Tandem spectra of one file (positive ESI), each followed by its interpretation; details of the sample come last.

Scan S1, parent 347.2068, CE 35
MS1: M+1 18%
strong (>30%): 120.0802 [C8H10N+] 129.1016 [C6H13N2O+]
medium (5-30%): 72.0804 [C4H10N+] 191.1170 [C11H15N2O+ (loss of C7H12N2O2)] 200.1386 [C9H18N3O2+ (loss of C9H9NO)]
Interpretation: The ion is best explained as C18H27N4O3+. RT = 6.8 min

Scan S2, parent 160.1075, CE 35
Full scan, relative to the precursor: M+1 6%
strong (>30%): 55.0539 [C4H7+ (loss of C2H7N3O2)] 100.0752 [C5H10NO+ (loss of CH4N2O)] 101.0592 [C5H9O2+ (loss of CH5N3)] 160.1075 [precursor]
medium (5-30%): 56.0492 [C3H6N+ (loss of C3H8N2O2)] 59.0488 [C3H7O+ (loss of C3H7N3O)] 60.0553 82.0647 [C5H8N+ (loss of CH6N2O2)] 83.0487 [C5H7O+ (loss of CH7N3O)] 118.0858 [C5H12NO2+ (loss of CH2N2)] 125.0702 [C6H9N2O+ (loss of H2O + NH3)]
weak (<5%): 84.0803 [C5H10N+ (loss of CH4N2O2)]
Interpretation: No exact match. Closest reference: 4-guanidinobutanoic acid, NC(N)=NCCCC(=O)O ([M+H]+ 146.0924), shifted by +14.0157 (+CH2). Ion C6H14N3O2+, neutral C6H13N3O2. Treat the relationship as a lead only. RT = 6.8 min

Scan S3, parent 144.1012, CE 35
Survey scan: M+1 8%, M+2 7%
strong (>30%): 68.0491 [C4H6N+ (loss of C3H8O2)] 86.0596 [C4H8NO+ (loss of C3H6O)]
medium (5-30%): 58.0648 [C3H8N+ (loss of C4H6O2)] 144.1014 [precursor]
Interpretation: The ion is C7H14NO2+. RT = 6.8 min

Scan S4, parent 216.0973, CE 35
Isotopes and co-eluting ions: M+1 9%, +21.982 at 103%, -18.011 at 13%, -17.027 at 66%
strong (>30%): 114.0544 [C5H8NO2+ (loss of C3H6N2O2)] 142.0493 [C6H8NO3+ (loss of C2H6N2O)]
medium (5-30%): 68.0491 [C4H6N+ (loss of C4H8N2O4)] 86.0596 [C4H8NO+ (loss of C4H6N2O3)] 171.0757 [C7H11N2O3+ (loss of CH3NO)] 199.0707 [C8H11N2O4+ (loss of NH3)]
weak (<5%): 58.0648 [C3H8N+ (loss of C5H6N2O4)]
Interpretation: C8H14N3O4+; most likely C8H13N3O4 as [M+H]+. No structure assigned. RT = 6.7 min.
Possible structures for C8H13N3O4 [M+H]+ (probability): NC(=O)CNC(=O)C1CC(O)CN1C=O (in silico): 0.12; NC(=O)CNC(=O)CN1CC(O)CC1=O: 0.04; something else: 0.84

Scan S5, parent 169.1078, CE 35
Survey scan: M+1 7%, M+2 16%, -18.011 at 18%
strong (>30%): 110.0707 [C5H8N3+ (loss of C2H5NO)]
medium (5-30%): 68.0491 [C4H6N+ (loss of C3H7N3O)] 169.1078 [precursor]
Interpretation: The ion is C7H13N4O+. RT = 6.5 min

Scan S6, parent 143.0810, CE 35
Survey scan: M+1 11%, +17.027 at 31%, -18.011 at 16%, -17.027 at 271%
strong (>30%): 70.0648 [C4H8N+ (loss of C2H3NO2)] 86.0596 [C4H8NO+ (loss of C2H3NO)]
medium (5-30%): 68.0491 [C4H6N+ (loss of C2H5NO2)] 74.0597 [C3H8NO+ (loss of C3H3NO)] 101.0706 [C4H9N2O+ (loss of C2H2O)] 143.0809 [precursor]
weak (<5%): 58.0648 [C3H8N+ (loss of C3H3NO2)] 118.9669
Interpretation: The ion is C6H11N2O2+. RT = 6.5 min

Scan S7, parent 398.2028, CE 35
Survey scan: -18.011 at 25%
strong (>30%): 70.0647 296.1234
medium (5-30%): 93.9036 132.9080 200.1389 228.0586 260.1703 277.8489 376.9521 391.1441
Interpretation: Unknown. RT = 6.8 min

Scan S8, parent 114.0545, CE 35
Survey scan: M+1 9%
strong (>30%): 68.0491 [C4H6N+ (loss of CH2O2)]
medium (5-30%): 66.9161 75.9352
Interpretation: The ion is C5H8NO2+. RT = 6.7 min.
Possible structures for C5H7NO2 [M+H]+ (probability): 4-methylideneazetidine-2-carboxylic acid, C=C1CC(C(=O)O)N1: 0.04; 2,5-Dihydro-1H-pyrrole-2-carboxylic acid, O=C(O)C1C=CCN1: 0.04; Propargylglycine, C#CCC(N)C(=O)O: 0.03; something else: 0.89

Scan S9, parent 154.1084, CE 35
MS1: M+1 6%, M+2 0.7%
strong (>30%): 70.0647 [C4H8N+ (loss of C2H4N4)] 85.0504 154.1080 [precursor]
medium (5-30%): 68.0239
weak (<5%): 112.0864 [C5H10N3+ (loss of CH2N2)] 137.0816 [C6H9N4+ (loss of NH3)]
Interpretation: C6H12N5+; most likely C6H11N5 as [M+H]+. No structure assigned. RT = 6.9 min.
Possible structures for C6H11N5 [M+H]+ (probability): 6-propyl-1,3,5-triazine-2,4-diamine, CCCc1nc(N)nc(N)n1: 0.06; 6-propan-2-yl-1,3,5-triazine-2,4-diamine, CC(C)c1nc(N)nc(N)n1: 0.05; something else: 0.89

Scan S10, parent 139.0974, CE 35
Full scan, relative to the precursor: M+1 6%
strong (>30%): 97.0755 [C5H9N2+ (loss of CH2N2)] 139.0972 [precursor]
medium (5-30%): 56.0492 [C3H6N+ (loss of C3H5N3)] 70.0648 [C4H8N+ (loss of C2H3N3)] 80.0490 [C5H6N+ (loss of CH5N3)] 82.0521
weak (<5%): 68.0491 [C4H6N+ (loss of C2H5N3)] 121.0390
Interpretation: C6H11N4+; most likely C6H10N4 as [M+H]+. No structure assigned. RT = 6.7 min.
Possible structures for C6H10N4 [M+H]+ (probability): 3,5-dimethylpyrazole-1-carboximidamide, Cc1cc(C)n(C(=N)N)n1: 0.10; 1,7-dimethyl-3H-1,3,5-triazepin-2-imine, CC1=CN=CNC(=N)N1C: 0.04; something else: 0.86

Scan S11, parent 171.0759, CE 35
strong (>30%): 55.0539 [C4H7+ (loss of C3H4N2O3)] 68.0491 [C4H6N+ (loss of C3H5NO3)] 70.0647 [C4H8N+ (loss of C3H3NO3)] 72.0440 [C3H6NO+ (loss of C4H5NO2)] 89.0705 [C3H9N2O+ (loss of C4H2O2)] 114.0544 [C5H8NO2+ (loss of C2H3NO)]
medium (5-30%): 58.0648 [C3H8N+ (loss of C4H3NO3)] 74.0712 81.1102 83.0851 [C6H11+ (loss of CN2O3)] 86.0595 [C4H8NO+ (loss of C3H3NO2)] 88.1185 112.0864 142.0491 [C6H8NO3+ (loss of CH3N)]
Interpretation: The ion is C7H11N2O3+. RT = 6.6 min

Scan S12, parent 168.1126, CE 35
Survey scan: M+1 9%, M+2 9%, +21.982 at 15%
strong (>30%): 70.0647 [C4H8N+ (loss of C4H6N2O)] 168.1124 [precursor]
medium (5-30%): 71.0600 [C3H7N2+ (loss of C5H7NO)] 96.0802 [C6H10N+ (loss of C2H4N2O)] 97.0755 [C5H9N2+ (loss of C3H5NO)] 123.0911 [C7H11N2+ (loss of CH3NO)] 125.0702 [C6H9N2O+ (loss of C2H5N)] 140.1176 [C7H14N3+ (loss of CO)] 151.0857 [C8H11N2O+ (loss of NH3)]
weak (<5%): 56.0153 77.0479 82.9542 143.0378
Interpretation: The ion is C8H14N3O+. RT = 6.7 min

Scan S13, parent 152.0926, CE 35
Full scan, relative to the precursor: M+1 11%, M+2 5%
strong (>30%): 152.0925 [precursor]
medium (5-30%): 85.0756 [C4H9N2+ (loss of C2HN3)] 110.0707 [C5H8N3+ (loss of CH2N2)]
weak (<5%): 68.0491 [C4H6N+ (loss of C2H4N4)] 71.9319 85.0504 93.0772
Interpretation: C6H10N5+; most likely C6H9N5 as [M+H]+. No structure assigned. RT = 6.5 min.
Possible structures for C6H9N5 [M+H]+ (probability): 6-cyclopropyl-1,3,5-triazine-2,4-diamine, Nc1nc(N)nc(C2CC2)n1: 0.07; 6-prop-1-en-2-yl-1,3,5-triazine-2,4-diamine, C=C(C)c1nc(N)nc(N)n1: 0.06; N=c1nc(N)nc2n1CCC2 (in silico): 0.03; something else: 0.84

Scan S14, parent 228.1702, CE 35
strong (>30%): 72.0804 [C4H10N+ (loss of C7H12N2O2)] 129.1016 [C6H13N2O+ (loss of C5H9NO)]
medium (5-30%): 55.0539 [C4H7+ (loss of C7H15N3O2)] 57.0695 [C4H9+ (loss of C7H13N3O2)]
weak (<5%): 70.9533 171.0786 213.8454
Interpretation: C11H22N3O2+; most likely C11H21N3O2 as [M+H]+. No structure assigned. RT = 6.6 min

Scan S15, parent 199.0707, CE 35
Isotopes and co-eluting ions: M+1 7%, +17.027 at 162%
strong (>30%): 114.0544 [C5H8NO2+ (loss of C3H3NO2)]
medium (5-30%): 58.0648 [C3H8N+ (loss of C5H3NO4)] 68.0491 [C4H6N+ (loss of C4H5NO4)] 74.0960 86.0596 [C4H8NO+ (loss of C4H3NO3)] 142.0492 [C6H8NO3+ (loss of C2H3NO)]
Interpretation: The ion is C8H11N2O4+. RT = 6.7 min

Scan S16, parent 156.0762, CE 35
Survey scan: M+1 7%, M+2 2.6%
strong (>30%): 86.0596 [C4H8NO+ (loss of C2H2N2O)]
medium (5-30%): 58.0648 [C3H8N+ (loss of C3H2N2O2)] 68.0491 [C4H6N+ (loss of C2H4N2O2)] 156.0761 [precursor]
weak (<5%): 128.0813 [C5H10N3O+ (loss of CO)]
Interpretation: C6H10N3O2+; most likely C6H9N3O2 as [M+H]+. No structure assigned. RT = 6.6 min

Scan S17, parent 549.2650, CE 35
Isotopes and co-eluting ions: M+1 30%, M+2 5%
strong (>30%): 136.0751 [C8H10NO+]
medium (5-30%): 89.0592 [C4H9O2+] 197.1277 [C10H17N2O2+] 205.0964 [C11H13N2O2+] 223.1068 [C11H15N2O3+] 225.1225 [C11H17N2O3+] 238.1177 [C11H16N3O3+] 251.1018 312.1544 [C14H22N3O5+] 429.2126 447.2229 457.2074 [C23H29N4O6+ (loss of C2H8N2O2)] 475.2178 532.2387 [C25H34N5O8+ (loss of NH3)]
Interpretation: C25H37N6O8+; most likely C25H36N6O8 as [M+H]+. No structure assigned. Likely class: Polypeptides. RT = 6.8 min

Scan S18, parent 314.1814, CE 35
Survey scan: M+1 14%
strong (>30%): 70.0647 [C4H8N+] 98.0595 [C5H8NO+] 314.1811 [precursor]
medium (5-30%): 95.0599 [C5H7N2+] 126.0542 [C6H8NO2+ (loss of C7H16N4O2)] 143.0808 [C6H11N2O2+ (loss of C7H13N3O2)] 172.1073 [C7H14N3O2+ (loss of C6H10N2O2)] 222.1227 [C11H16N3O2+ (loss of C2H8N2O2)] 255.1325 [C12H19N2O4+ (loss of CH5N3)] 269.1593 [C12H21N4O3+ (loss of CH3NO)] 280.1280 297.1543 [C13H21N4O4+ (loss of NH3)]
weak (<5%): 130.0854 [C6H12NO2+ (loss of C7H12N4O2)]
Interpretation: C13H24N5O4+; most likely C13H23N5O4 as [M+H]+. No structure assigned. RT = 6.7 min.
Possible structures for C13H23N5O4 [M+H]+ (probability): COC(=O)C(CCCN=C(N)N)NC(=O)C1CCCN1C=O (in silico): 0.15; something else: 0.85

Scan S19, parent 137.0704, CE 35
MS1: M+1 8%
strong (>30%): 137.0703 [precursor]
medium (5-30%): 81.0443 [C4H5N2+ (loss of C3H4O)] 109.0391 [C5H5N2O+ (loss of C2H4)] 109.0755 [C6H9N2+ (loss of CO)] 119.0598 [C7H7N2+ (loss of H2O)]
weak (<5%): 54.0335 [C3H4N+ (loss of C4H5NO)] 65.0382 [C5H5+ (loss of C2H4N2O)] 68.0491 [C4H6N+ (loss of C3H3NO)] 69.0443 [C3H5N2+ (loss of C4H4O)] 80.0491 [C5H6N+ (loss of C2H3NO)] 92.0490 [C6H6N+ (loss of CH3NO)] 96.0439 [C5H6NO+ (loss of C2H3N)] 110.0595 [C6H8NO+ (loss of HCN)] 127.0496
Interpretation: The ion is C7H9N2O+. RT = 6.8 min

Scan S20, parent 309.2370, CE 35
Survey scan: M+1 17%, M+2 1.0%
strong (>30%): 160.1325 [C8H18NO2+ (loss of C6H15NO3)]
medium (5-30%): 84.0803 [C5H10N+] 102.0908 [C5H12NO+] 142.1220 [C8H16NO+ (loss of C6H17NO4)]
Interpretation: C14H33N2O5+; most likely C14H32N2O5 as [M+H]+. No structure assigned. RT = 6.6 min.
Possible structures for C14H32N2O5 [M+H]+ (probability): CC(O)CN(CC[N+]([O-])(CC(C)O)CC(C)O)CC(C)O (in silico): 0.12; CC(O)CN(CCN(CC(C)O)CC(O)CO)CC(C)O (in silico): 0.06; something else: 0.82

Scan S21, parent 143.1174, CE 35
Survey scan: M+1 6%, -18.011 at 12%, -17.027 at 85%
strong (>30%): 55.0539 [C4H7+ (loss of C3H8N2O)] 81.0695 [C6H9+ (loss of CH6N2O)] 84.0439 [C4H6NO+ (loss of C3H9N)] 84.0803 [C5H10N+ (loss of C2H5NO)] 126.0907 [C7H12NO+ (loss of NH3)]
medium (5-30%): 59.9300 67.0539 [C5H7+ (loss of C2H8N2O)] 72.0803 [C4H10N+ (loss of C3H5NO)] 79.0539 [C6H7+ (loss of CH8N2O)] 83.0851 [C6H11+ (loss of CH4N2O)] 86.0595 [C4H8NO+ (loss of C3H7N)] 109.0643 118.9667 143.1171 [precursor]
Interpretation: The ion is C7H15N2O+. RT = 6.9 min

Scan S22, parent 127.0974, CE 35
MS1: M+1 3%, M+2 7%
strong (>30%): 85.0756 [C4H9N2+ (loss of CH2N2)] 127.0973 [precursor]
medium (5-30%): 68.0491 [C4H6N+ (loss of CH5N3)] 110.0707 [C5H8N3+ (loss of NH3)]
Interpretation: C5H11N4+; most likely C5H10N4 as [M+H]+. No structure assigned. RT = 6.7 min.
Possible structures for C5H10N4 [M+H]+ (probability): 2-(3-cyanopropyl)guanidine, N#CCCCN=C(N)N: 0.31; 5,6-dihydro-1H-pyridazine-2-carboximidamide, N=C(N)N1C=CCCN1: 0.04; something else: 0.65

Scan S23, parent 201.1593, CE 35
strong (>30%): 86.0960 [C5H12N+ (loss of C5H9NO2)] 88.0752 [C4H10NO+ (loss of C6H11NO)]
medium (5-30%): 70.0647 [C4H8N+ (loss of C6H13NO2)] 113.9630 121.9630 158.9777 201.1592 [precursor]
Interpretation: C10H21N2O2+; most likely C10H20N2O2 as [M+H]+. No structure assigned. Likely class: Carboxylic acids and derivatives. RT = 6.8 min

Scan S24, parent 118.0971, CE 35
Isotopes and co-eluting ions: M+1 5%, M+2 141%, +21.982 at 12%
strong (>30%): 58.0648 [C3H8N+ (loss of CH4N2O)]
medium (5-30%): 59.0488 [C3H7O+ (loss of CH5N3)] 59.0726 72.0804 76.0752 [C3H10NO+ (loss of CH2N2)] 118.0969 [precursor]
Interpretation: C4H12N3O+; most likely C4H11N3O as [M+H]+. No structure assigned. Likely class: Organonitrogen compounds. RT = 6.7 min.
Possible structures for C4H11N3O [M+H]+ (probability): 2-(3-hydroxypropyl)guanidine, N=C(N)NCCCO: 0.26; something else: 0.74

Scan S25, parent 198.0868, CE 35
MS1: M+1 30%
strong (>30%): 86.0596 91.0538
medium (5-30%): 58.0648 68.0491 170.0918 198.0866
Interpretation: Unassigned. RT = 6.6 min

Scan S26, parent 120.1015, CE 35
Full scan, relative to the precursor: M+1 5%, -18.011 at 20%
strong (>30%): 102.0908 [C5H12NO+ (loss of H2O)] 120.1013 [precursor]
medium (5-30%): 58.0648 [C3H8N+ (loss of C2H6O2)] 59.0726 60.0805 [C3H10N+ (loss of C2H4O2)]
Interpretation: The ion is C5H14NO2+. RT = 6.7 min.
Possible structures for C5H13NO2 [M+H]+ (probability): 1-hydroxy-2-(trimethylazaniumyl)ethanolate, C[N+](C)(C)CC([O-])O: 0.47; something else: 0.53

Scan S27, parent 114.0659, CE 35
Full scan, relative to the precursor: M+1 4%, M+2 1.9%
strong (>30%): 60.0553 114.0656 [precursor]
medium (5-30%): 55.0175 [C3H3O+ (loss of CH5N3)] 72.0440 [C3H6NO+ (loss of CH2N2)]
Interpretation: C4H8N3O+; most likely C4H7N3O as [M+H]+. No structure assigned. RT = 6.8 min.
Possible structures for C4H7N3O [M+H]+ (probability): N-(diaminomethylidene)prop-2-enamide, C=CC(=O)N=C(N)N: 0.25; something else: 0.75

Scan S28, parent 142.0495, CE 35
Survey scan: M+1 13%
strong (>30%): 68.0491 [C4H6N+ (loss of C2H2O3)] 100.0752 114.0543 [C5H8NO2+ (loss of CO)]
medium (5-30%): 51.0197 55.0540 [C4H7+ (loss of C2HNO3)] 56.0491 [C3H6N+ (loss of C3H2O3)] 58.0648 [C3H8N+ (loss of C3O3)] 59.9299 82.0646 83.0600 86.0596 [C4H8NO+ (loss of C2O2)] 117.0173 118.9668
Interpretation: The ion is C6H8NO3+. RT = 6.7 min

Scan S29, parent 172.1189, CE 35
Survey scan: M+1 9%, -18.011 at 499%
strong (>30%): 70.0647 [C4H8N+ (loss of C2H6N4O)]
medium (5-30%): 112.0864 [C5H10N3+ (loss of CH4N2O)]
Interpretation: The ion is C6H14N5O+. RT = 6.8 min.
Possible structures for C6H13N5O [M+H]+ (probability): Moroxydine, N=C(N=C(N)N)N1CCOCC1: 0.19; something else: 0.81

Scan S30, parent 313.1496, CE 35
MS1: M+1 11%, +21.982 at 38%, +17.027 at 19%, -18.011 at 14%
strong (>30%): 70.0647 [C4H8N+] 114.0544 [C5H8NO2+ (loss of C8H13N3O3)] 115.0861 [C5H11N2O+ (loss of C8H10N2O4)] 129.1016 [C6H13N2O+ (loss of C7H8N2O4)]
medium (5-30%): 72.0804 [C4H10N+] 86.0959 [C5H12N+] 97.1027 98.0599 [C5H8NO+] 142.0495 [C6H8NO3+ (loss of C7H13N3O2)] 181.0601 [C8H9N2O3+ (loss of C5H12N2O2)] 209.1275 [C11H17N2O2+ (loss of C2H4N2O3)] 214.0807 [C8H12N3O4+ (loss of C5H9NO)] 254.1496 [C12H20N3O3+ (loss of CHNO2)] 295.1394 [C13H19N4O4+ (loss of H2O)]
Interpretation: C13H21N4O5+; most likely C13H20N4O5 as [M+H]+. No structure assigned. RT = 6.9 min

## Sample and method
Organism: Homo sapiens
Acquired on: Obitrap ID-X Tribrid
Sample metadata: clinical group: deceased body donor; method: HILIC, positive ESI, metabolomics; material: tibial bone; decomposition stage: Skeletonised; time: 834 days post-mortem
Study: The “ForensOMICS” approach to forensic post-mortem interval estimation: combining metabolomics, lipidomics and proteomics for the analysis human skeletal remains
